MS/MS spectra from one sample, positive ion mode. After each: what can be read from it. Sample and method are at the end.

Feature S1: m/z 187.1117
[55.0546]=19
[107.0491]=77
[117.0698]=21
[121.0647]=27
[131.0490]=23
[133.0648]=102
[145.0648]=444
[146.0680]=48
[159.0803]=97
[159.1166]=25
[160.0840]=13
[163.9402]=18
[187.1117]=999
Ion formula C13H15O+; adduct and structure open. Estimated probability 0.97. tR 2.7 min.
Assigned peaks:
187.1117 C13H15O+ (precursor)
159.1166 C12H15+ loss of CO
159.0803 C11H11O+ loss of C2H4
145.0648 C10H9O+ loss of C3H6
133.0648 C9H9O+ loss of C4H6
131.0490 C9H7O+ loss of C4H8
121.0647 C8H9O+ loss of C5H6
117.0698 C9H9+ loss of C4H6O
107.0491 C7H7O+ loss of C6H8
55.0546 C4H7+

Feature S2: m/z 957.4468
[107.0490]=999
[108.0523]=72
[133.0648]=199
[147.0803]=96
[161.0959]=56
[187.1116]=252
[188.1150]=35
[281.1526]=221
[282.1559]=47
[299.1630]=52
Ion formula C50H69O18+; adduct and structure open. Estimated probability 0.93. tR 2.7 min.
Assigned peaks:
299.1630 C19H23O3+
281.1526 C19H21O2+
187.1116 C13H15O+
161.0959 C11H13O+
147.0803 C10H11O+
133.0648 C9H9O+
107.0490 C7H7O+
Structure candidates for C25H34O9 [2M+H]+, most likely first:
OCC1OC(OC(CCc2ccc(O)cc2)CC(O)CCc2ccc(O)cc2)C(O)C(O)C1O, p=30%
not listed, p=70%

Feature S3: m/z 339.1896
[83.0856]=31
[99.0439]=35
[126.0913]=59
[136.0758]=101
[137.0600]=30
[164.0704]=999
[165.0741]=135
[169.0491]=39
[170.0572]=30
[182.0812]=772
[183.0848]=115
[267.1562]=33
No annotation. tR 2.8 min.

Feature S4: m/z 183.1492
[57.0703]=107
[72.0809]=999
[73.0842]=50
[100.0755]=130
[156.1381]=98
Ion formula C10H19N2O+; adduct and structure open. Estimated probability 1.00. tR 2.8 min.
Assigned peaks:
156.1381 C9H18NO+ loss of HCN
100.0755 C5H10NO+ loss of C5H9N
72.0809 C4H10N+
57.0703 C4H9+

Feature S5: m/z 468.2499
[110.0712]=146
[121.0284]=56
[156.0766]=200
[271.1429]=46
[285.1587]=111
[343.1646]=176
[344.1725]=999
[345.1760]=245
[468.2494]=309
No annotation. tR 2.9 min.

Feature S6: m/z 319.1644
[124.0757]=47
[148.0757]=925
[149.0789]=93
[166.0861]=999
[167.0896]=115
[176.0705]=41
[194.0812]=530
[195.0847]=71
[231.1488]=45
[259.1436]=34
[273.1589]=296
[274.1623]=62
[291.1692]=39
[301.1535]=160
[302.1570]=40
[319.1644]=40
C17H23N2O4+; most likely C17H22N2O4 as [M+H]+. No structure assigned. Estimated probability 0.96. tR 2.9 min.
Assigned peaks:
319.1644 C17H23N2O4+ (precursor)
301.1535 C17H21N2O3+ loss of H2O
273.1589 C16H21N2O2+ loss of CH2O2
231.1488 C14H19N2O+ loss of C3H4O3
194.0812 C10H12NO3+
176.0705 C10H10NO2+
166.0861 C9H12NO2+
148.0757 C9H10NO+
124.0757 C7H10NO+

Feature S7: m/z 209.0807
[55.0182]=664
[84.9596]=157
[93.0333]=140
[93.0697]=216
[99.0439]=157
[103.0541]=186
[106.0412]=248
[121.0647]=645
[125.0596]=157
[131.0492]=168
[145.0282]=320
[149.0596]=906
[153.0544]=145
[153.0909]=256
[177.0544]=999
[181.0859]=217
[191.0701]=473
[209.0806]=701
Formula C11H12O4, ion [M+H]+. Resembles Sinapaldehyde (COc1cc(C=CC=O)cc(OC)c1O) but not peak for peak; possibly an isomer. tR 3.0 min.
Assigned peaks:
209.0806 C11H13O4+ (precursor)
191.0701 C11H11O3+ loss of H2O
177.0544 C10H9O3+ loss of CH4O
153.0544 C8H9O3+ loss of C3H4O
149.0596 C9H9O2+ loss of C2H4O2
145.0282 C9H5O2+ loss of C2H8O2
131.0492 C9H7O+ loss of C2H6O3
121.0647 C8H9O+ loss of C3H4O3
103.0541 C8H7+
93.0697 C7H9+
55.0182 C3H3O+

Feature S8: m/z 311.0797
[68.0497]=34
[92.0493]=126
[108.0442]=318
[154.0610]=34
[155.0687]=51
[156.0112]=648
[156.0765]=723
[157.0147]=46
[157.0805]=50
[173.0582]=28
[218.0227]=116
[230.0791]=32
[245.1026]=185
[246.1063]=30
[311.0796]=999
Putatively Sulfadimethoxine (C12H14N4O4S, [M+H]+): c1(N)ccc(S(=O)(=O)Nc2cc(OC)nc(OC)n2)cc1 The isomer Sulfadoxine (COc1ncnc(NS(=O)(=O)c2ccc(N)cc2)c1OC) fits about as well. tR 3.0 min.
Assigned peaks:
311.0796 C12H15N4O4S+ (precursor)
245.1026 C12H13N4O2+ loss of H2O2S
218.0227 C6H8N3O4S+ loss of C6H7N
156.0765 C6H10N3O2+
156.0112 C6H6NO2S+
154.0610 C6H8N3O2+
108.0442 C6H6NO+
92.0493 C6H6N+

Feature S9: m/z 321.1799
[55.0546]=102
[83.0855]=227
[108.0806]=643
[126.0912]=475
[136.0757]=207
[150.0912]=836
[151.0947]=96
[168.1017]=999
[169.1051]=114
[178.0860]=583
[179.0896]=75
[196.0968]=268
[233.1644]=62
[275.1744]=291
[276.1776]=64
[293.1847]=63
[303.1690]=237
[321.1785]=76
C17H25N2O4+; most likely C17H24N2O4 as [M+H]+. No structure assigned. Estimated probability 0.92. tR 3.0 min.
Assigned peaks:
321.1785 C17H25N2O4+ (precursor)
303.1690 C17H23N2O3+ loss of H2O
293.1847 C16H25N2O3+ loss of CO
275.1744 C16H23N2O2+ loss of CH2O2
233.1644 C14H21N2O+ loss of C3H4O3
196.0968 C10H14NO3+
178.0860 C10H12NO2+
168.1017 C9H14NO2+
150.0912 C9H12NO+
136.0757 C8H10NO+
126.0912 C7H12NO+
108.0806 C7H10N+
83.0855 C6H11+
55.0546 C4H7+

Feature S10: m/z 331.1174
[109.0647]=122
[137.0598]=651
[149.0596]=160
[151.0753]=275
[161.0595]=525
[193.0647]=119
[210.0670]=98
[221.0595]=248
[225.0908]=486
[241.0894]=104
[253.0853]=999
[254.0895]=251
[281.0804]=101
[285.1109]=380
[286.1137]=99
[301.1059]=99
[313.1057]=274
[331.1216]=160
C18H19O6+; most likely C18H18O6 as [M+H]+. No structure assigned. Estimated probability 0.97. tR 3.0 min.
Assigned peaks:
313.1057 C18H17O5+ loss of H2O
301.1059 C17H17O5+ loss of CH2O
285.1109 C17H17O4+ loss of CH2O2
281.0804 C17H13O4+ loss of CH6O2
253.0853 C16H13O3+ loss of C2H6O3
225.0908 C15H13O2+
221.0595 C15H9O2+
193.0647 C14H9O+
161.0595 C10H9O2+
151.0753 C9H11O2+
149.0596 C9H9O2+
137.0598 C8H9O2+
109.0647 C7H9O+
Structure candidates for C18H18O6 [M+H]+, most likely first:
Ficusal, COc1cc(C2Oc3c(OC)cc(C=O)cc3C2CO)ccc1O, p=34%
COc1cc(O)cc(C2Oc3c(OC)cc(C=O)cc3C2CO)c1, p=5%
3,4-bis(4-hydroxy-3-methoxyphenyl)oxolan-2-one, COc1cc(C2COC(=O)C2c2ccc(O)c(OC)c2)ccc1O, p=5%
not listed, p=56%

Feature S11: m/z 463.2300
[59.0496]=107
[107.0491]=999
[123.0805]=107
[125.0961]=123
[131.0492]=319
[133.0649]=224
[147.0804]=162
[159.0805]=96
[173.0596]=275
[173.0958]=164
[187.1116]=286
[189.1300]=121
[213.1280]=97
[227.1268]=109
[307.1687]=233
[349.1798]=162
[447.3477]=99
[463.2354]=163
Tentative: 2-[1,7-bis(4-hydroxyphenyl)heptan-3-yloxy]-6-(hydroxymethyl)oxane-3,4,5-triol (C25H34O8, [M+H]+), OCC1OC(OC(CCCCc2ccc(O)cc2)CCc2ccc(O)cc2)C(O)C(O)C1O, or a close isomer. tR 3.2 min.
Assigned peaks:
463.2354 C25H35O8+ (precursor)
349.1798 C23H25O3+
213.1280 C15H17O+
187.1116 C13H15O+
173.0958 C12H13O+
173.0596 C11H9O2+
159.0805 C11H11O+
147.0804 C10H11O+
133.0649 C9H9O+
131.0492 C9H7O+
107.0491 C7H7O+

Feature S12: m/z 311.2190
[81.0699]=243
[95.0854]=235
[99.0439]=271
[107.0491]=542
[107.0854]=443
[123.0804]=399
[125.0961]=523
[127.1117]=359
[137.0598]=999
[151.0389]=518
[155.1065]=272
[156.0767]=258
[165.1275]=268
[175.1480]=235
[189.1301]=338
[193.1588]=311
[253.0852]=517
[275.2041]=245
Ion formula C18H31O4+; adduct and structure open. Estimated probability 0.99. tR 3.2 min.
Assigned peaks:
193.1588 C13H21O+
175.1480 C13H19+
165.1275 C11H17O+
155.1065 C9H15O2+
151.0389 C8H7O3+
137.0598 C8H9O2+
127.1117 C8H15O+
107.0854 C8H11+
107.0491 C7H7O+
99.0439 C5H7O2+
95.0854 C7H11+
81.0699 C6H9+

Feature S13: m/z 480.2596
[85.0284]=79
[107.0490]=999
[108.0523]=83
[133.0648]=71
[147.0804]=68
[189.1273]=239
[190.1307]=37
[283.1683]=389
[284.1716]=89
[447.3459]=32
[M+NH4]+, C25H34O8, OCC1OC(OC(CCCCc2ccc(O)cc2)CCc2ccc(O)cc2)C(O)C(O)C1O, 2-[1,7-bis(4-hydroxyphenyl)heptan-3-yloxy]-6-(hydroxymethyl)oxane-3,4,5-triol [level 2] A positional isomer or stereoisomer could give the same spectrum. Compound class: Phenylpropanoids and polyketides / Diarylheptanoids. tR 3.3 min.
Assigned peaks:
283.1683 C19H23O2+
189.1273 C13H17O+
147.0804 C10H11O+
133.0648 C9H9O+
107.0490 C7H7O+
85.0284 C4H5O2+

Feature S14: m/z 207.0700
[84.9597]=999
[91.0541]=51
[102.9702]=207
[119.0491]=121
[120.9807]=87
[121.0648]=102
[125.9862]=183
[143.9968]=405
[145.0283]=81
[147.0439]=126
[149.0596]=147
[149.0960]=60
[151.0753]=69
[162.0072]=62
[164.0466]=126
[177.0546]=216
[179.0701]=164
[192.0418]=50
Unknown. tR 3.3 min.

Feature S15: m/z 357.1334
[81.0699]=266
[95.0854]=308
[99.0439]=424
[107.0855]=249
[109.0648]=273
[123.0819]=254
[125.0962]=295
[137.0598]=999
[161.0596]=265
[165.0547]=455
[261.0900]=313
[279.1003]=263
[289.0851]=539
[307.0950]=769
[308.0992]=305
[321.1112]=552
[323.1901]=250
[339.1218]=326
C20H21O6+; most likely C20H20O6 as [M+H]+. No structure assigned. Estimated probability 0.71. tR 3.3 min.
Assigned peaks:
339.1218 C20H19O5+ loss of H2O
321.1112 C20H17O4+ loss of 2 H2O
307.0950 C19H15O4+ loss of CH6O2
289.0851 C19H13O3+ loss of CH8O3
279.1003 C18H15O3+ loss of C2H6O3
261.0900 C18H13O2+ loss of C2H8O4
165.0547 C9H9O3+
161.0596 C10H9O2+
137.0598 C8H9O2+
109.0648 C7H9O+
107.0855 C8H11+
99.0439 C5H7O2+
95.0854 C7H11+
81.0699 C6H9+
Structure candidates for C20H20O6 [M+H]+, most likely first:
Balanophonin, COc1cc(C2Oc3c(OC)cc(C=CC=O)cc3C2CO)ccc1O, p=9%
COc1cc2c(cc1O)-c1c(OC)cc(C=CC=O)cc1C(CO)C2O, p=3%
not listed, p=88%

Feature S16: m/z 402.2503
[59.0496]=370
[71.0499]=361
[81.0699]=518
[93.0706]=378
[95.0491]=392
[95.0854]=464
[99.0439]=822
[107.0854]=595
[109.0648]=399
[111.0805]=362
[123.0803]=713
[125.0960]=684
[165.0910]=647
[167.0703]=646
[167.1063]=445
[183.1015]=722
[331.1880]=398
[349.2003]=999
Ion formula C20H36NO7+; adduct and structure open. Estimated probability 1.00. tR 3.4 min.
Assigned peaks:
349.2003 C20H29O5+ loss of 2 H2O + NH3
331.1880 C20H27O4+ loss of H9NO3
183.1015 C10H15O3+
167.1063 C10H15O2+
167.0703 C9H11O3+
165.0910 C10H13O2+
111.0805 C7H11O+
109.0648 C7H9O+
107.0854 C8H11+
99.0439 C5H7O2+
95.0854 C7H11+
95.0491 C6H7O+
93.0706 C7H9+
81.0699 C6H9+
71.0499 C4H7O+
59.0496 C3H7O+

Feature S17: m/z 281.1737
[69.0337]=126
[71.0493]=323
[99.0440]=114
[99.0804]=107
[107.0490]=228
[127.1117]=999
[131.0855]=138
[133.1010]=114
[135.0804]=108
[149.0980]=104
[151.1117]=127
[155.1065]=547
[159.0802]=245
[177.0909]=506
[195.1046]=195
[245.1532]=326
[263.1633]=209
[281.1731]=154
Ion formula C16H25O4+; adduct and structure open. Estimated probability 0.99. tR 3.4 min.
Assigned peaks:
281.1731 C16H25O4+ (precursor)
263.1633 C16H23O3+ loss of H2O
245.1532 C16H21O2+ loss of 2 H2O
177.0909 C11H13O2+
155.1065 C9H15O2+
151.1117 C10H15O+
135.0804 C9H11O+
133.1010 C10H13+
131.0855 C10H11+
127.1117 C8H15O+
107.0490 C7H7O+
99.0804 C6H11O+
99.0440 C5H7O2+
71.0493 C4H7O+
69.0337 C4H5O+

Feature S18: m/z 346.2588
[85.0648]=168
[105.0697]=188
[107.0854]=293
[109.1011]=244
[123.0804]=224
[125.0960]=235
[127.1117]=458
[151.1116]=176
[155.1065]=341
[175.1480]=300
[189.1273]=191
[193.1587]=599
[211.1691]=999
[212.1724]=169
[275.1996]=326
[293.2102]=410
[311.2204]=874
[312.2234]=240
C18H36NO5+; most likely C18H32O5 as [M+NH4]+. No structure assigned. Estimated probability 0.92. tR 3.4 min.
Assigned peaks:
311.2204 C18H31O4+ loss of H2O + NH3
293.2102 C18H29O3+ loss of 2 H2O + NH3
275.1996 C18H27O2+ loss of H9NO3
211.1691 C13H23O2+
189.1273 C13H17O+
175.1480 C13H19+
155.1065 C9H15O2+
151.1116 C10H15O+
127.1117 C8H15O+
109.1011 C8H13+
107.0854 C8H11+
105.0697 C8H9+
85.0648 C5H9O+

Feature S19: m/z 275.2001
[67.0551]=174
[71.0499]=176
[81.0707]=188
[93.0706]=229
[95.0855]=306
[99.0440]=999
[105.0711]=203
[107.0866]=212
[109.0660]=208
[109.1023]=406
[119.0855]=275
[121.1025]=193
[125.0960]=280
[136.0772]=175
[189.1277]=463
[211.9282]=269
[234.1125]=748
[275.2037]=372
Ion formula C18H27O2+; adduct and structure open. Estimated probability 1.00. tR 3.4 min.
Assigned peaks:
275.2037 C18H27O2+ (precursor)
189.1277 C13H17O+ loss of C5H10O
119.0855 C9H11+
109.1023 C8H13+
107.0866 C8H11+
99.0440 C5H7O2+
95.0855 C7H11+
93.0706 C7H9+
81.0707 C6H9+
71.0499 C4H7O+
67.0551 C5H7+

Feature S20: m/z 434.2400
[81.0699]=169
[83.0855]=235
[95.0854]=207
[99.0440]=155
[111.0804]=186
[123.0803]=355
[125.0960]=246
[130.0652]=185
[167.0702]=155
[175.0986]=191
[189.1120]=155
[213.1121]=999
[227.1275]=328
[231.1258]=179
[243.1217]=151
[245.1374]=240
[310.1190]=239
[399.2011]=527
C20H36NO9+; most likely C20H32O9 as [M+NH4]+. No structure assigned. Estimated probability 0.95. tR 3.4 min.
Assigned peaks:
399.2011 C20H31O8+ loss of H2O + NH3
245.1374 C12H21O5+
243.1217 C12H19O5+
231.1258 C14H17NO2+•
227.1275 C12H19O4+
213.1121 C11H17O4+
189.1120 C9H17O4+
175.0986 C11H13NO+•
167.0702 C9H11O3+
111.0804 C7H11O+
99.0440 C5H7O2+
95.0854 C7H11+
83.0855 C6H11+
81.0699 C6H9+

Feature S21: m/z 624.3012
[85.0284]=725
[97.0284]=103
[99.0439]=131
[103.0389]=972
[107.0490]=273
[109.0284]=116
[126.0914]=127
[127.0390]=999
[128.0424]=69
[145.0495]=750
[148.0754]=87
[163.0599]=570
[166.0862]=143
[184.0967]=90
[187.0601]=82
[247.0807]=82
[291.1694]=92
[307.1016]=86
C31H46NO12+; most likely C31H42O12 as [M+NH4]+. No structure assigned. Estimated probability 0.96. tR 3.4 min.
Assigned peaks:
307.1016 C12H19O9+
247.0807 C10H15O7+
187.0601 C8H11O5+
184.0967 C9H14NO3+
166.0862 C9H12NO2+
163.0599 C6H11O5+
145.0495 C6H9O4+
127.0390 C6H7O3+
109.0284 C6H5O2+
107.0490 C7H7O+
103.0389 C4H7O3+
99.0439 C5H7O2+
97.0284 C5H5O2+
85.0284 C4H5O2+
Structure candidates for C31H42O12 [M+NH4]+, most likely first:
CC(O)(CC(=O)O)CC(=O)OCC1OC(OC(CCCCc2ccc(O)cc2)CCc2ccc(O)cc2)C(O)C(O)C1O (in silico), p=15%
not listed, p=85%

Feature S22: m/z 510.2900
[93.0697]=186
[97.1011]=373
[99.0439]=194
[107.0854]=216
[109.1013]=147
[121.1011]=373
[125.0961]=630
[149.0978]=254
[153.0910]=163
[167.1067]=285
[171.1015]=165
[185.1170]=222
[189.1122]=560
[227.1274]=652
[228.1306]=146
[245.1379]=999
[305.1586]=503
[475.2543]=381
C23H44NO11+; most likely C23H40O11 as [M+NH4]+. No structure assigned. Estimated probability 0.97. tR 3.5 min.
Assigned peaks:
475.2543 C23H39O10+ loss of H2O + NH3
305.1586 C14H25O7+
245.1379 C12H21O5+
227.1274 C12H19O4+
189.1122 C9H17O4+
185.1170 C10H17O3+
171.1015 C9H15O3+
167.1067 C10H15O2+
153.0910 C9H13O2+
121.1011 C9H13+
109.1013 C8H13+
107.0854 C8H11+
99.0439 C5H7O2+
97.1011 C7H13+
93.0697 C7H9+

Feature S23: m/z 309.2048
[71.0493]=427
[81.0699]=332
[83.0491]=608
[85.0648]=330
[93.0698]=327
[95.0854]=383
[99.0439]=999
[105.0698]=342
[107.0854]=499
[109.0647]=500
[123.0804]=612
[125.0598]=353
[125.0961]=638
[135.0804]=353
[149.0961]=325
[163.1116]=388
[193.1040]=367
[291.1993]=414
Ion formula C18H29O4+; adduct and structure open. Estimated probability 1.00. tR 3.5 min.
Assigned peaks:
163.1116 C11H15O+
149.0961 C10H13O+
135.0804 C9H11O+
125.0598 C7H9O2+
109.0647 C7H9O+
107.0854 C8H11+
105.0698 C8H9+
99.0439 C5H7O2+
95.0854 C7H11+
93.0698 C7H9+
85.0648 C5H9O+
83.0491 C5H7O+
81.0699 C6H9+
71.0493 C4H7O+

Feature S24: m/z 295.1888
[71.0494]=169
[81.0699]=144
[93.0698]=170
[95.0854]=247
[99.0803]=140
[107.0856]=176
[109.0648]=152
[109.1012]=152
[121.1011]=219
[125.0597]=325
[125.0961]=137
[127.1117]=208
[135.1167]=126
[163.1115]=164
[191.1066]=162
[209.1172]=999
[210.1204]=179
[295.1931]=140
Ion formula C17H27O4+; adduct and structure open. Estimated probability 1.00. tR 3.5 min.
Assigned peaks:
295.1931 C17H27O4+ (precursor)
209.1172 C12H17O3+ loss of C5H10O
191.1066 C12H15O2+
163.1115 C11H15O+
135.1167 C10H15+
127.1117 C8H15O+
125.0597 C7H9O2+
121.1011 C9H13+
109.1012 C8H13+
109.0648 C7H9O+
107.0856 C8H11+
99.0803 C6H11O+
95.0854 C7H11+
93.0698 C7H9+
81.0699 C6H9+
71.0494 C4H7O+

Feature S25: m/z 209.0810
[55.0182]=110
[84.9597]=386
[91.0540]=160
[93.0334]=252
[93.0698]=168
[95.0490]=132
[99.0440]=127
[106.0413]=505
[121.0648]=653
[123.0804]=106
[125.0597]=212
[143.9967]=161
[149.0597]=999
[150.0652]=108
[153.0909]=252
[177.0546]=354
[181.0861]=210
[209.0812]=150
Ion formula C11H13O4+; adduct and structure open. Estimated probability 1.00. tR 3.5 min.
Assigned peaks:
209.0812 C11H13O4+ (precursor)
181.0861 C10H13O3+ loss of CO
177.0546 C10H9O3+ loss of CH4O
153.0909 C9H13O2+ loss of C2O2
149.0597 C9H9O2+ loss of C2H4O2
125.0597 C7H9O2+ loss of C4H4O2
121.0648 C8H9O+ loss of C3H4O3
106.0413 C7H6O+•
99.0440 C5H7O2+
95.0490 C6H7O+
93.0698 C7H9+
93.0334 C6H5O+
91.0540 C7H7+
55.0182 C3H3O+

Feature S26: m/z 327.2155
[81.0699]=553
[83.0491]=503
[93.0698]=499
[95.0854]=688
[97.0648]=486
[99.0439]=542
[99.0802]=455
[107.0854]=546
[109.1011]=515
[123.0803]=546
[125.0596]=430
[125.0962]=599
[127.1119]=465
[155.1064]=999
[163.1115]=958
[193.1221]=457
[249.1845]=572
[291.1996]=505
C18H31O5+; most likely C18H30O5 as [M+H]+. No structure assigned. Estimated probability 0.93. tR 3.5 min.
Assigned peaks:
249.1845 C16H25O2+ loss of C2H6O3
193.1221 C12H17O2+
163.1115 C11H15O+
155.1064 C9H15O2+
127.1119 C8H15O+
125.0596 C7H9O2+
109.1011 C8H13+
107.0854 C8H11+
99.0802 C6H11O+
99.0439 C5H7O2+
97.0648 C6H9O+
95.0854 C7H11+
93.0698 C7H9+
83.0491 C5H7O+
81.0699 C6H9+

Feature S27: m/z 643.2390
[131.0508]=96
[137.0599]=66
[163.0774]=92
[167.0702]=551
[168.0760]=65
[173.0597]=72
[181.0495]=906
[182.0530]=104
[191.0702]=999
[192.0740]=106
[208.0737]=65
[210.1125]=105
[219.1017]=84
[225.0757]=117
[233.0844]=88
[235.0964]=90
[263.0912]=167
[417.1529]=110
HDPP-syringaresinol, C33H38O13, [M+H]+, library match (level 2). SMILES C(=O)(c1cc(OC)c(O)c(OC)c1)C(CO)Oc1c(OC)cc(C2OCC3C(c4cc(OC)c(O)c(OC)c4)OCC23)cc1OC. tR 3.6 min.
Assigned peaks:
417.1529 C22H25O8+
263.0912 C14H15O5+
235.0964 C13H15O4+
225.0757 C11H13O5+ (piece *C(CO)C(=O)c1cc(OC)c(O)c(OC)c1)
219.1017 C13H15O3+
191.0702 C11H11O3+
181.0495 C9H9O4+ (piece *C(=O)c1cc(OC)c(O)c(OC)c1)
173.0597 C11H9O2+
167.0702 C9H11O3+
137.0599 C8H9O2+

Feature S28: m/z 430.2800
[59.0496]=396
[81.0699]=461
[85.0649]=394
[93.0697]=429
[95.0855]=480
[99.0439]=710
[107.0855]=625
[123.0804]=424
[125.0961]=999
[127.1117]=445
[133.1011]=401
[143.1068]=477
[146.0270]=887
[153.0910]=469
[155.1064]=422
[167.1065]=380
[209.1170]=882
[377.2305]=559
Ion formula C22H40NO7+; adduct and structure open. Estimated probability 0.98. tR 3.6 min.
Assigned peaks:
377.2305 C22H33O5+ loss of 2 H2O + NH3
209.1170 C12H17O3+
167.1065 C10H15O2+
155.1064 C9H15O2+
153.0910 C9H13O2+
143.1068 C8H15O2+
133.1011 C10H13+
127.1117 C8H15O+
107.0855 C8H11+
99.0439 C5H7O2+
95.0855 C7H11+
93.0697 C7H9+
85.0649 C5H9O+
81.0699 C6H9+
59.0496 C3H7O+

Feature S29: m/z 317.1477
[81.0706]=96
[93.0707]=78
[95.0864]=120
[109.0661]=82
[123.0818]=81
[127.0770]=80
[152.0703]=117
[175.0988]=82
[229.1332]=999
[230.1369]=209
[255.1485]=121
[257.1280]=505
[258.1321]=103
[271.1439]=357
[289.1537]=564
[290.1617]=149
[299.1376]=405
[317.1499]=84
Ion formula C17H21N2O4+; adduct and structure open. Estimated probability 0.99. tR 3.6 min.
Assigned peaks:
317.1499 C17H21N2O4+ (precursor)
299.1376 C17H19N2O3+ loss of H2O
289.1537 C16H21N2O3+ loss of CO
271.1439 C16H19N2O2+ loss of CH2O2
257.1280 C15H17N2O2+ loss of C2H4O2
255.1485 C16H19N2O+ loss of CH2O3
229.1332 C14H17N2O+ loss of C3H4O3
152.0703 C8H10NO2+
95.0864 C7H11+
93.0707 C7H9+
81.0706 C6H9+

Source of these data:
Sample origin: Homo sapiens
Instrument: Q Exactive
Preparation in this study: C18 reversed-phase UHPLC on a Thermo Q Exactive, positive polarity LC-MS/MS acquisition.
Material: feces
Method: C18 RP-UHPLC, positive mode, Q Exactive
Project: ONR HumanStudy
